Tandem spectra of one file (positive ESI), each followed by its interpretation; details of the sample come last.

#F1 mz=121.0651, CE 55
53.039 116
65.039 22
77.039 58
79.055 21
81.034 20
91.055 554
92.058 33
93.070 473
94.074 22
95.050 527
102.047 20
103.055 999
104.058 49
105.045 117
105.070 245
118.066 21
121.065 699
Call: Composition C8H9O+; not identified further. Possibly formed in the source. Estimated probability 1.00. Retention 11.2 min.

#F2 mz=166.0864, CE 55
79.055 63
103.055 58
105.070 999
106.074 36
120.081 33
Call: Composition C9H12NO2+; not identified further. Estimated probability 1.00. Retention 11.2 min.

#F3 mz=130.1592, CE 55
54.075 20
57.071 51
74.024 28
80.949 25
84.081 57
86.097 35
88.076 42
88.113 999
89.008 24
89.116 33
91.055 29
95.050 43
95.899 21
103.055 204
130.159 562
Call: Composition C8H20N+; not identified further. Class: Organonitrogen compounds. Estimated probability 0.98. Retention 11.2 min.

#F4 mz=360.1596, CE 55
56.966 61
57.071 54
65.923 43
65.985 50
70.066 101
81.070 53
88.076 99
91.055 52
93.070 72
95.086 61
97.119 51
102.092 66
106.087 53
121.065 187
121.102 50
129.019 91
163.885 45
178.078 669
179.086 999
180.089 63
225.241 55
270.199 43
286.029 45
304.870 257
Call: Ion C23H22NO3+, likely [M+H]+ of C23H21NO3; structure open. Class: Fluorenes. Estimated probability 0.94. Retention 11.2 min.
Candidates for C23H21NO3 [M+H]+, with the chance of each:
  9H-fluoren-9-ylmethyl N-[2-(4-hydroxyphenyl)ethyl]carbamate, O=C(NCCc1ccc(O)cc1)OCC1c2ccccc2-c2ccccc21 (in silico) (0.09)
  O=C(NC(CO)c1ccccc1)OCC1c2ccccc2-c2ccccc21 (0.05)
  CC(NC(=O)OCC1c2ccccc2-c2ccccc21)c1ccc(O)cc1 (0.04)
  none of these (0.82)

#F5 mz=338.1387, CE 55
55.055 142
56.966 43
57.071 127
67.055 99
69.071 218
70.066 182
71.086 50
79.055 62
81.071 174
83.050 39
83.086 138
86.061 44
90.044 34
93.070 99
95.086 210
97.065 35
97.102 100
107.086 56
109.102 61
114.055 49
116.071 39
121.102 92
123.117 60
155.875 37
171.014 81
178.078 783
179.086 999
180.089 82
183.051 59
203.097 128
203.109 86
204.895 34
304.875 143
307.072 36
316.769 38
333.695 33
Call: Composition C20H20NO4+; not identified further. Estimated probability 1.00. Retention 11.2 min.

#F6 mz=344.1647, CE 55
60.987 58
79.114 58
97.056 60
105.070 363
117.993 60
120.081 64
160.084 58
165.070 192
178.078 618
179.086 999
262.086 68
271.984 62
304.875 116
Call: Composition C23H22NO2+; not identified further. Class: Fluorenes. Estimated probability 0.99. Retention 11.3 min.

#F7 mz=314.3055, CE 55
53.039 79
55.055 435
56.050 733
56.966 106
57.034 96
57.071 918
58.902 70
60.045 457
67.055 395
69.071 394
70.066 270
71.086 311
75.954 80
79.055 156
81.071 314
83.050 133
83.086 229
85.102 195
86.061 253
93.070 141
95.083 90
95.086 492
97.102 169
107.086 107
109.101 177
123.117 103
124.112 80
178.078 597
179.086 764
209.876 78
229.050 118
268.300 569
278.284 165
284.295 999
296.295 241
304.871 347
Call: Composition C19H40NO2+; not identified further. Estimated probability 1.00. Retention 11.3 min.

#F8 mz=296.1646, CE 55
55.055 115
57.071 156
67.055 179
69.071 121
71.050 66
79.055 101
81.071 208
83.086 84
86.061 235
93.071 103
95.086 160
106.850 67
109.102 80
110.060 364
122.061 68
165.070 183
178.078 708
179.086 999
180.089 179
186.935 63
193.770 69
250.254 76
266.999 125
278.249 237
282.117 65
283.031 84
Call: Ion C19H22NO2+, likely [M+H]+ of C19H21NO2; structure open. Estimated probability 0.83. Retention 11.3 min.

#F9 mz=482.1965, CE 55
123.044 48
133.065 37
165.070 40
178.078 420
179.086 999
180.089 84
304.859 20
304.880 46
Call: Formula only (level 4): ion C30H28NO5+; adduct uncertain. Retention 11.3 min.

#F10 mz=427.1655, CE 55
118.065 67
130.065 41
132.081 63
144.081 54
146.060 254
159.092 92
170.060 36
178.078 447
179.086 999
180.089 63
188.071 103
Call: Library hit: O=C(NC(Cc1c[nH]c2ccccc12)C(=O)O)OCC1c2ccccc2-c2ccccc21; C26H22N2O4; [M+H]+. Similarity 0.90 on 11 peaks. Retention 11.3 min.

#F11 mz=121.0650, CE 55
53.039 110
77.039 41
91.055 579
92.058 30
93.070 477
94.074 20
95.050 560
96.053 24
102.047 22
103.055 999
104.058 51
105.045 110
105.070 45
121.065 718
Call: Composition C8H9O+; not identified further. Possibly formed in the source. Estimated probability 1.00. Retention 11.3 min.

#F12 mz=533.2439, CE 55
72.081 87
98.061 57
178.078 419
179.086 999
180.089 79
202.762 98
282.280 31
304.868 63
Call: Ion C34H33N2O4+, likely [M+H]+ of C34H32N2O4; structure open. Estimated probability 0.92. Retention 11.4 min.
Candidates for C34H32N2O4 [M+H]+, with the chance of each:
  O=C(NCCCCNC(=O)OCC1c2ccccc2-c2ccccc21)OCC1c2ccccc2-c2ccccc21 (in silico) (0.23)
  none of these (0.77)

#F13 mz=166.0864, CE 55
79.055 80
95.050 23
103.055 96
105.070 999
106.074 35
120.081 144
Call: Ion C9H12NO2+, likely [M+H]+ of C9H11NO2; structure open. Estimated probability 0.98. Retention 11.4 min.
Candidates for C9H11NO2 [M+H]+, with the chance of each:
  N-hydroxy-N-(2-phenylethyl)formamide, O=CN(O)CCc1ccccc1 (0.19)
  none of these (0.81)

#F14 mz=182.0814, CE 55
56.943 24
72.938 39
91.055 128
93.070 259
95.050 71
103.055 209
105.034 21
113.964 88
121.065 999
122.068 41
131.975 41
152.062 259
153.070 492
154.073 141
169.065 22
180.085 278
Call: Composition C9H12NO3+; not identified further. Estimated probability 1.00. Retention 11.4 min.

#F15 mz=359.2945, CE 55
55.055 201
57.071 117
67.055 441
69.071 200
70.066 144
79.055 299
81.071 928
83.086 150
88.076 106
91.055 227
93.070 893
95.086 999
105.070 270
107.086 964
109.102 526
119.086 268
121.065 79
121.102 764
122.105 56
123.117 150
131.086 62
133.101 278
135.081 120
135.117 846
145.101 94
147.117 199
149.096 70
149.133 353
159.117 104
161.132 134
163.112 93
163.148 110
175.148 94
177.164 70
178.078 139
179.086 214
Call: [M+H-H2O]+ of Lithocholic acid (C24H40O3); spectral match. CC(CCC(=O)O)C1CCC2C3CCC4CC(O)CCC4(C)C3CCC12C. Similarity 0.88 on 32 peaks. Retention 11.4 min.

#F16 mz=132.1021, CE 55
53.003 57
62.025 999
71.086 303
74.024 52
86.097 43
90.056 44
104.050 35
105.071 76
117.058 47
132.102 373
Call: Ion C6H14NO2+, likely [M+H]+ of C6H13NO2; structure open. Estimated probability 0.98. Retention 11.5 min.

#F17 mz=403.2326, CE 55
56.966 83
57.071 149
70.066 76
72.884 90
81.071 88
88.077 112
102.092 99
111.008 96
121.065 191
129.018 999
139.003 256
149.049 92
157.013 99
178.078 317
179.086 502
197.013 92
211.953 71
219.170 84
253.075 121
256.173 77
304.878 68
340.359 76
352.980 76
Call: Composition C20H35O8+; not identified further. Class: Carboxylic acids and derivatives. Estimated probability 0.94. Retention 11.5 min.

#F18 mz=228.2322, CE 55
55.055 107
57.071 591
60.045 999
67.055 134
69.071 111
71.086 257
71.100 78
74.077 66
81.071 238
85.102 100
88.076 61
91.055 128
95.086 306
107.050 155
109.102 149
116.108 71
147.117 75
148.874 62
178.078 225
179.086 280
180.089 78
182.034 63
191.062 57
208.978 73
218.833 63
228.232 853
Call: Composition C14H30NO+; not identified further. Estimated probability 0.99. Retention 11.5 min.
Candidates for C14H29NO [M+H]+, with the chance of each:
  N-dodecylacetamide, CCCCCCCCCCCCNC(C)=O (0.12)
  none of these (0.88)

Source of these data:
Organism or sample type: Bacteroides thetaiotaomicron
MS platform: Thermo Q-Exactive HF
Study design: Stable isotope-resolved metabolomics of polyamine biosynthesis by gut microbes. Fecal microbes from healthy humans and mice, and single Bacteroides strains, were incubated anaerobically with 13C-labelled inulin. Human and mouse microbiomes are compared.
Material: microbial cells
Method: Fmoc-derivatization-LC-HRMS
Time: 24 h
Treatment: 13C-labelled inulin tracer
Strain: ATCC 29148
Data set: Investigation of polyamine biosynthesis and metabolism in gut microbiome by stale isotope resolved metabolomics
